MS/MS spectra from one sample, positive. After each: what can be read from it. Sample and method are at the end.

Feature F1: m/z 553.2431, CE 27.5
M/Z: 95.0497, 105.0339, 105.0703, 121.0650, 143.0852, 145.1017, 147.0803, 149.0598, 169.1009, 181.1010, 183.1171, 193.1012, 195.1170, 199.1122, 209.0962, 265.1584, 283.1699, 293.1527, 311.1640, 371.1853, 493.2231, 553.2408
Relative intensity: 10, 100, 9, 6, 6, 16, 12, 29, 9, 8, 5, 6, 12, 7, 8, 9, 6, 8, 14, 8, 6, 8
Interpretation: Composition C31H37O9+; not identified further.
Peak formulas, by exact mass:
553.2408 precursor
493.2231 C29H33O7+
371.1853 C22H27O5+
311.1640 C20H23O3+
283.1699 C19H23O2+
265.1584 C19H21O+
209.0962 C15H13O+
199.1122 C14H15O+
195.1170 C15H15+
193.1012 C15H13+
183.1171 C14H15+
181.1010 C14H13+
169.1009 C13H13+
149.0598 C9H9O2+
147.0803 C10H11O+
145.1017 C11H13+
143.0852 C11H11+
121.0650 C8H9O+
105.0703 C8H9+
105.0339 C7H5O+
95.0497 C6H7O+

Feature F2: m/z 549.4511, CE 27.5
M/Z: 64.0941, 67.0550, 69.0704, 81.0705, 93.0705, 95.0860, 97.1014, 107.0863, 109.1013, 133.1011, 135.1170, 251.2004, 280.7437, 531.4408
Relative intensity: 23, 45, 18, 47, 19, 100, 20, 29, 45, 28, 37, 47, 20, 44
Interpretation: Tentative composition C34H61O5+.
Peak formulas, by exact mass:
531.4408 C34H59O4+
251.2004 C16H27O2+
135.1170 C10H15+
133.1011 C10H13+
109.1013 C8H13+
107.0863 C8H11+
97.1014 C7H13+
95.0860 C7H11+
93.0705 C7H9+
81.0705 C6H9+
69.0704 C5H9+
67.0550 C5H7+

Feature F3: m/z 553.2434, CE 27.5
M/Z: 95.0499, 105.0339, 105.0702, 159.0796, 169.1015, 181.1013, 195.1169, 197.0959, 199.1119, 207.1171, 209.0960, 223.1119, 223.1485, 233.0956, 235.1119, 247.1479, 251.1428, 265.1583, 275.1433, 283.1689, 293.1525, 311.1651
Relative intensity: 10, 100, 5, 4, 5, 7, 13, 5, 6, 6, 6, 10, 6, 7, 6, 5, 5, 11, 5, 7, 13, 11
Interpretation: Composition C31H37O9+; not identified further.
Peak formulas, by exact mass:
311.1651 C20H23O3+
283.1689 C19H23O2+
275.1433 C20H19O+
265.1583 C19H21O+
251.1428 C18H19O+
247.1479 C19H19+
235.1119 C17H15O+
233.0956 C17H13O+
223.1485 C17H19+
223.1119 C16H15O+
209.0960 C15H13O+
207.1171 C16H15+
199.1119 C14H15O+
197.0959 C14H13O+
195.1169 C15H15+
181.1013 C14H13+
169.1015 C13H13+
105.0702 C8H9+
105.0339 C7H5O+
95.0499 C6H7O+
Ranked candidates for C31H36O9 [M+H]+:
C=C1C(=O)C=CC2(C)C(OC(C)=O)C(OC(=O)c3ccccc3)C3=C(C)C(O)CC3(C(C)(C)O)C(OC(C)=O)C12: 0.09
CC(=O)OC1C(=O)C23CC2CC2OCC2(OC(C)=O)C3C(OC(=O)c2ccccc2)C2(O)CCC(C)=C1C2(C)C: 0.05
CC(=O)OCC1=CC2C3C(C)(C)C3(OC(C)=O)C(OC(=O)c3ccccc3)C(C)C2(O)C2C=C(C)C(=O)C2(O)C1 (in silico): 0.04
other: 0.82

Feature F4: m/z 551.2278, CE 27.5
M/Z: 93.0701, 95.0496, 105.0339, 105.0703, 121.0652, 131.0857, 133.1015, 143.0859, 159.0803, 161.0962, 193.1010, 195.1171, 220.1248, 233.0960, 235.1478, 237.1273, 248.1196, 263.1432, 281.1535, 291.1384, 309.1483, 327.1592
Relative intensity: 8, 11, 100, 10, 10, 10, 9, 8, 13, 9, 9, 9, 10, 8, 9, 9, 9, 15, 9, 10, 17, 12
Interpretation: Composition C31H35O9+; not identified further.
Peak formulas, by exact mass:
327.1592 C20H23O4+
309.1483 C20H21O3+
291.1384 C20H19O2+
281.1535 C19H21O2+
263.1432 C19H19O+
237.1273 C17H17O+
235.1478 C18H19+
233.0960 C17H13O+
195.1171 C15H15+
193.1010 C15H13+
161.0962 C11H13O+
159.0803 C11H11O+
143.0859 C11H11+
133.1015 C10H13+
131.0857 C10H11+
121.0652 C8H9O+
105.0703 C8H9+
105.0339 C7H5O+
95.0496 C6H7O+
93.0701 C7H9+
Ranked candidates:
Baccatin III, CC(=O)OC1C(=O)C2(C)C(O)CC3OCC3(OC(C)=O)C2C(OC(=O)c2ccccc2)C2(O)CC(O)C(C)=C1C2(C)C as [M+H-2H2O]+: 0.30
CC(=O)OC1C(=O)C2(C)C=CC3OCC3(OC(C)=O)C2C(OC(=O)c2ccccc2)C2(O)CC(O)C(C)=C1C2(C)C as [M+H-H2O]+: 0.07
other: 0.63

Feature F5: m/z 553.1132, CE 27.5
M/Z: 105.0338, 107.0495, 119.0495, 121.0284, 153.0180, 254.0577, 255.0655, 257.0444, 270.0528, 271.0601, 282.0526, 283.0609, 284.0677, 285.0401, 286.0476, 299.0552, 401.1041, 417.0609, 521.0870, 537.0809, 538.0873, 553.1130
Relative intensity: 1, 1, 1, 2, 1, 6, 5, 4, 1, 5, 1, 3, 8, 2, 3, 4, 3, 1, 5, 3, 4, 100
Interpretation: Ion C31H21O10+, likely [M+H]+ of C31H20O10; structure open.
Peak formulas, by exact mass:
553.1130 precursor
537.0809 C30H17O10+
521.0870 C30H17O9+
417.0609 C23H13O8+
299.0552 C16H11O6+
286.0476 C15H10O6+•
285.0401 C15H9O6+
284.0677 C16H12O5+•
283.0609 C16H11O5+
271.0601 C15H11O5+
270.0528 C15H10O5+•
257.0444 C14H9O5+
255.0655 C15H11O4+
254.0577 C15H10O4+•
153.0180 C7H5O4+
121.0284 C7H5O2+
119.0495 C8H7O+
107.0495 C7H7O+
105.0338 C7H5O+
Ranked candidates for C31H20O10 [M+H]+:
Isocryptomerin, COc1cc2oc(-c3ccc(O)cc3)cc(=O)c2c(O)c1Oc1ccc(-c2cc(=O)c3c(O)cc(O)cc3o2)cc1: 0.19
COc1cc(O)c2c(=O)cc(-c3ccc(O)cc3)oc2c1Oc1ccc(-c2cc(=O)c3c(O)cc(O)cc3o2)cc1: 0.05
4'-O-Methylochnaflavone, COc1ccc(-c2cc(=O)c3c(O)cc(O)cc3o2)cc1Oc1ccc(-c2cc(=O)c3c(O)cc(O)cc3o2)cc1: 0.04
other: 0.72

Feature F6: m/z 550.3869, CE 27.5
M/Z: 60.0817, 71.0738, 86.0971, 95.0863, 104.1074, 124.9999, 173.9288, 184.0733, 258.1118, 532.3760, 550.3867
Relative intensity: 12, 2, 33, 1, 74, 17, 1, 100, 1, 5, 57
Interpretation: Level 3: LPC 20:1 | C28H56NO7P | [M+H]+.
Peak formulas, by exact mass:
550.3867 precursor
532.3760 C28H55NO6P+
184.0733 C5H15NO4P+
124.9999 C2H6O4P+
104.1074 C5H14NO+
86.0971 C5H12N+
60.0817 C3H10N+

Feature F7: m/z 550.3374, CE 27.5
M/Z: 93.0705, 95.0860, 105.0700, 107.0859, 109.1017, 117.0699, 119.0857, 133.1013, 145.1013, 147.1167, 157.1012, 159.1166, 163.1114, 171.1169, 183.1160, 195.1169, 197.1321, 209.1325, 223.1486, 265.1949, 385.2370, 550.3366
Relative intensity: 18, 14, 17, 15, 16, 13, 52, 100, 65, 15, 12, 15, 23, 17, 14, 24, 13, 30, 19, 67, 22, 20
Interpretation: Ion C30H48NO8+, likely [M+NH4]+ of C30H44O8; structure open. Likely class: Prenol lipids.
Peak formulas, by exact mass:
550.3366 precursor
385.2370 C24H33O4+
265.1949 C20H25+
223.1486 C17H19+
209.1325 C16H17+
197.1321 C15H17+
195.1169 C15H15+
183.1160 C14H15+
171.1169 C13H15+
163.1114 C11H15O+
159.1166 C12H15+
157.1012 C12H13+
147.1167 C11H15+
145.1013 C11H13+
133.1013 C10H13+
119.0857 C9H11+
117.0699 C9H9+
109.1017 C8H13+
107.0859 C8H11+
105.0700 C8H9+
95.0860 C7H11+
93.0705 C7H9+
Ranked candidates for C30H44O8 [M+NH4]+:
C=C1C(OC(C)=O)CCC2(C)CC(OC(C)=O)C3=C(C)CC(OC(=O)C(C)C)C(C(OC(C)=O)C12)C3(C)C: 0.10
other: 0.90

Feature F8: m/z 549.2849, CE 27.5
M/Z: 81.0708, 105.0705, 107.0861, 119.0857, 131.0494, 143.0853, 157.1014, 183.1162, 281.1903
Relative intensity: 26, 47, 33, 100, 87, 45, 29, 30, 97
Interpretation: Composition C33H41O7+; not identified further. Likely class: Prenol lipids.
Peak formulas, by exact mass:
281.1903 C20H25O+
183.1162 C14H15+
157.1014 C12H13+
143.0853 C11H11+
131.0494 C9H7O+
119.0857 C9H11+
107.0861 C8H11+
105.0705 C8H9+
81.0708 C6H9+
Ranked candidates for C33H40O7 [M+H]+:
CC(=O)OCC1=CC2C(OC(=O)C=Cc3ccccc3)C(C)CC2(OC(C)=O)C(=O)C(C)=CC2C(CC1)C2(C)C: 0.30
other: 0.70

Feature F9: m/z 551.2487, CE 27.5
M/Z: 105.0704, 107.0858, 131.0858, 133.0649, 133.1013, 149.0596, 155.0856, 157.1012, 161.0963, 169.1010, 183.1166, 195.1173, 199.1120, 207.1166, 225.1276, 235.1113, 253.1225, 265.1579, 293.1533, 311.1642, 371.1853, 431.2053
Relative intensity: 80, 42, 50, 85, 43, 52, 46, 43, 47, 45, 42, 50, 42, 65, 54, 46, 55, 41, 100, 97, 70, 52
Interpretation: Ion C28H39O11+, likely [M+H]+ of C28H38O11; structure open.
Peak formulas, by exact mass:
371.1853 C22H27O5+
311.1642 C20H23O3+
293.1533 C20H21O2+
253.1225 C17H17O2+
235.1113 C17H15O+
225.1276 C16H17O+
207.1166 C16H15+
199.1120 C14H15O+
195.1173 C15H15+
183.1166 C14H15+
169.1010 C13H13+
161.0963 C11H13O+
157.1012 C12H13+
155.0856 C12H11+
149.0596 C9H9O2+
133.1013 C10H13+
133.0649 C9H9O+
131.0858 C10H11+
107.0858 C8H11+
105.0704 C8H9+

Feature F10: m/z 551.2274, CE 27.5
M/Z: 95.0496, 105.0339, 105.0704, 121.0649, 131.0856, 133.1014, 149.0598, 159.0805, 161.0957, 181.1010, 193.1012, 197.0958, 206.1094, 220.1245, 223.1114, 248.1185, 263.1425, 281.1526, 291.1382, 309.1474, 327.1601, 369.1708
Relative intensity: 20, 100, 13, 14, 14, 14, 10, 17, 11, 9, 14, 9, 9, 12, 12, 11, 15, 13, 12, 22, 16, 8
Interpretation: Composition C31H35O9+; not identified further.
Peak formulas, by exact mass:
369.1708 C22H25O5+
327.1601 C20H23O4+
291.1382 C20H19O2+
263.1425 C19H19O+
223.1114 C16H15O+
220.1245 C17H16+•
197.0958 C14H13O+
193.1012 C15H13+
181.1010 C14H13+
161.0957 C11H13O+
159.0805 C11H11O+
149.0598 C9H9O2+
133.1014 C10H13+
131.0856 C10H11+
121.0649 C8H9O+
105.0704 C8H9+
105.0339 C7H5O+
95.0496 C6H7O+
Ranked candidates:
Baccatin III, CC(=O)OC1C(=O)C2(C)C(O)CC3OCC3(OC(C)=O)C2C(OC(=O)c2ccccc2)C2(O)CC(O)C(C)=C1C2(C)C as [M+H-2H2O]+: 0.30
CC(=O)OC1C(=O)C2(C)C=CC3OCC3(OC(C)=O)C2C(OC(=O)c2ccccc2)C2(O)CC(O)C(C)=C1C2(C)C as [M+H-H2O]+: 0.07
other: 0.63

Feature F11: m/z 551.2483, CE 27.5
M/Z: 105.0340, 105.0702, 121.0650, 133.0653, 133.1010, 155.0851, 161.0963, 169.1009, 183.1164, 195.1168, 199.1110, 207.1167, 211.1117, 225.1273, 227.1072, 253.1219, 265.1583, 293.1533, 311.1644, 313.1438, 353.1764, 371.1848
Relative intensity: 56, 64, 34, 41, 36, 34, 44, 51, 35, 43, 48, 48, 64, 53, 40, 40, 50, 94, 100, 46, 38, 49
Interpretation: Ion C28H39O11+, likely [M+H]+ of C28H38O11; structure open.
Peak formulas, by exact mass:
371.1848 C22H27O5+
313.1438 C19H21O4+
311.1644 C20H23O3+
293.1533 C20H21O2+
265.1583 C19H21O+
253.1219 C17H17O2+
227.1072 C15H15O2+
225.1273 C16H17O+
211.1117 C15H15O+
207.1167 C16H15+
199.1110 C14H15O+
195.1168 C15H15+
183.1164 C14H15+
169.1009 C13H13+
161.0963 C11H13O+
155.0851 C12H11+
133.1010 C10H13+
133.0653 C9H9O+
121.0650 C8H9O+
105.0702 C8H9+
105.0340 C7H5O+

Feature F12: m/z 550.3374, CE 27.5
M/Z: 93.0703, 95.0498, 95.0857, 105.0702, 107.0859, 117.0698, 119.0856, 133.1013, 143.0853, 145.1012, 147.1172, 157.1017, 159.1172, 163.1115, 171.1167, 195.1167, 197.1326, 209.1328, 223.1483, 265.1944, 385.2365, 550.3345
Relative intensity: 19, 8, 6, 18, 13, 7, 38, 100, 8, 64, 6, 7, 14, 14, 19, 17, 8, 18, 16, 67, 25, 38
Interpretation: Ion C30H48NO8+, likely [M+NH4]+ of C30H44O8; structure open. Likely class: Prenol lipids.
Peak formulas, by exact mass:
550.3345 precursor
385.2365 C24H33O4+
265.1944 C20H25+
223.1483 C17H19+
209.1328 C16H17+
197.1326 C15H17+
195.1167 C15H15+
171.1167 C13H15+
163.1115 C11H15O+
159.1172 C12H15+
157.1017 C12H13+
147.1172 C11H15+
145.1012 C11H13+
143.0853 C11H11+
133.1013 C10H13+
119.0856 C9H11+
117.0698 C9H9+
107.0859 C8H11+
105.0702 C8H9+
95.0857 C7H11+
95.0498 C6H7O+
93.0703 C7H9+
Ranked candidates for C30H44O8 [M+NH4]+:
C=C1C(OC(C)=O)CCC2(C)CC(OC(C)=O)C3=C(C)CC(OC(=O)C(C)C)C(C(OC(C)=O)C12)C3(C)C: 0.10
other: 0.90

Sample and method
Organism listed for the study: Taxus wallichiana var. chinensis
MS platform: Q Exactive
Project: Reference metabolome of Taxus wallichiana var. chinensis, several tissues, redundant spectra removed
